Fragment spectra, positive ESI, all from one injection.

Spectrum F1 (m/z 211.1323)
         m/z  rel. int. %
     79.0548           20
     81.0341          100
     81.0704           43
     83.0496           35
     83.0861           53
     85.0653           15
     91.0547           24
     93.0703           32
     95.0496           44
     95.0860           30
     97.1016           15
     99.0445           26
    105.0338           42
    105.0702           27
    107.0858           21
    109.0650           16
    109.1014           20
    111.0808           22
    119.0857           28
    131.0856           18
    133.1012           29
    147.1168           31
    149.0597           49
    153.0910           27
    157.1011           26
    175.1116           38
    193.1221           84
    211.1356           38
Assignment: C12H19O3+; most likely C12H18O3 as [M+H]+. No structure assigned. Retention time: 5.0 min.
Peaks:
  193.1221 C12H17O2+ (loss of H2O)
  175.1116 C12H15O+ (loss of 2 H2O)
  157.1011 C12H13+ (loss of 3 H2O)
  153.0910 C9H13O2+ (loss of C3H6O)
  149.0597 C9H9O2+ (loss of C3H10O)
  147.1168 C11H15+ (loss of CH2O2 + H2O)
  133.1012 C10H13+ (loss of C2H6O3)
  131.0856 C10H11+ (loss of C2H8O3)
  119.0857 C9H11+ (loss of C3H8O3)
  111.0808 C7H11O+ (loss of C5H8O2)
  109.1014 C8H13+ (loss of C4H6O3)
  109.0650 C7H9O+ (loss of C5H10O2)
  107.0858 C8H11+ (loss of C4H8O3)
  105.0702 C8H9+ (loss of C4H10O3)
  105.0338 C7H5O+ (loss of C5H14O2)
  99.0445 C5H7O2+ (loss of C7H12O)
  97.1016 C7H13+ (loss of C5H6O3)
  95.0860 C7H11+ (loss of C5H8O3)
  95.0496 C6H7O+ (loss of C6H12O2)
  93.0703 C7H9+ (loss of C5H10O3)
  91.0547 C7H7+ (loss of C5H12O3)
  85.0653 C5H9O+ (loss of C7H10O2)
  83.0861 C6H11+ (loss of C6H8O3)
  83.0496 C5H7O+ (loss of C7H12O2)
  81.0704 C6H9+ (loss of C6H10O3)
  81.0341 C5H5O+ (loss of C7H14O2)
  79.0548 C6H7+ (loss of C6H12O3)

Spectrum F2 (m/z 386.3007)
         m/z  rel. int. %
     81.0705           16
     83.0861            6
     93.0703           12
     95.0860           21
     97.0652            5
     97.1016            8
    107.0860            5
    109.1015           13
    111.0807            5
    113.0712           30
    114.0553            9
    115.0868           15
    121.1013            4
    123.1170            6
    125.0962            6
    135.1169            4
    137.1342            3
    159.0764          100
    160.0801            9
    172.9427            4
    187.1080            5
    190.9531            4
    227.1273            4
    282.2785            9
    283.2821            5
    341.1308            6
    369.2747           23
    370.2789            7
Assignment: C20H40N3O4+; most likely C20H39N3O4 as [M+H]+. No structure assigned. Class: Carboxylic acids and derivatives. Retention time: 5.0 min.
Candidates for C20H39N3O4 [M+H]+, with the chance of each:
  Citrulline-C14:0, CCCCCCCCCCCCCC(=O)NC(CCCNC(N)=O)C(=O)O (in silico): 0.12
  other: 0.88
Peaks:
  369.2747 C20H37N2O4+ (loss of NH3)
  282.2785 C18H36NO+ (loss of C2H4N2O3)
  187.1080 C8H15N2O3+ (loss of C12H25NO)
  159.0764 C6H11N2O3+
  125.0962 C8H13O+
  123.1170 C9H15+
  121.1013 C9H13+
  115.0868 C5H11N2O+
  114.0553 C5H8NO2+
  113.0712 C5H9N2O+
  111.0807 C7H11O+
  109.1015 C8H13+
  107.0860 C8H11+
  97.1016 C7H13+
  97.0652 C6H9O+
  95.0860 C7H11+
  93.0703 C7H9+
  83.0861 C6H11+
  81.0705 C6H9+

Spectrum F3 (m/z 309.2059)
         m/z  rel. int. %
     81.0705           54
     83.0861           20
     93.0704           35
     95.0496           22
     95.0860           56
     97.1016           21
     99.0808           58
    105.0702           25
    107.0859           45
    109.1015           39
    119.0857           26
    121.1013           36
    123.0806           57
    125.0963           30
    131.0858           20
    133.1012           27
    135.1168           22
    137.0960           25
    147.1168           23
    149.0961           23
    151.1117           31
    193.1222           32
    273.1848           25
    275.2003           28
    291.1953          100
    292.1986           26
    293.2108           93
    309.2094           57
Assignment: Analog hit: FA 18:2;O3 | [M+H-2H2O]+ | delta +15.9949 | +O. Ion formula C18H29O4+. The link is tentative. Retention time: 5.0 min.
Peaks:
  309.2094 C18H29O4+ (precursor)
  291.1953 C18H27O3+ (loss of H2O)
  273.1848 C18H25O2+ (loss of 2 H2O)
  151.1117 C10H15O+ (loss of C8H14O3)
  149.0961 C10H13O+ (loss of C8H16O3)
  147.1168 C11H15+ (loss of C7H14O4)
  137.0960 C9H13O+ (loss of C9H16O3)
  135.1168 C10H15+ (loss of C8H14O4)
  133.1012 C10H13+ (loss of C8H16O4)
  131.0858 C10H11+ (loss of C8H18O4)
  125.0963 C8H13O+ (loss of C10H16O3)
  123.0806 C8H11O+ (loss of C10H18O3)
  121.1013 C9H13+ (loss of C9H16O4)
  119.0857 C9H11+ (loss of C9H18O4)
  109.1015 C8H13+
  107.0859 C8H11+
  105.0702 C8H9+
  99.0808 C6H11O+
  97.1016 C7H13+
  95.0860 C7H11+
  95.0496 C6H7O+
  93.0704 C7H9+
  83.0861 C6H11+
  81.0705 C6H9+

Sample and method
Listed for the study as a whole: Homo sapiens, environmental samples
MS platform: Orbitrap (Q-Exactive)
Study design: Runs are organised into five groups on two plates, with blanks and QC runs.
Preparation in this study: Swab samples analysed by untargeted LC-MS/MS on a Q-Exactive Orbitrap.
Material: swab
Accession: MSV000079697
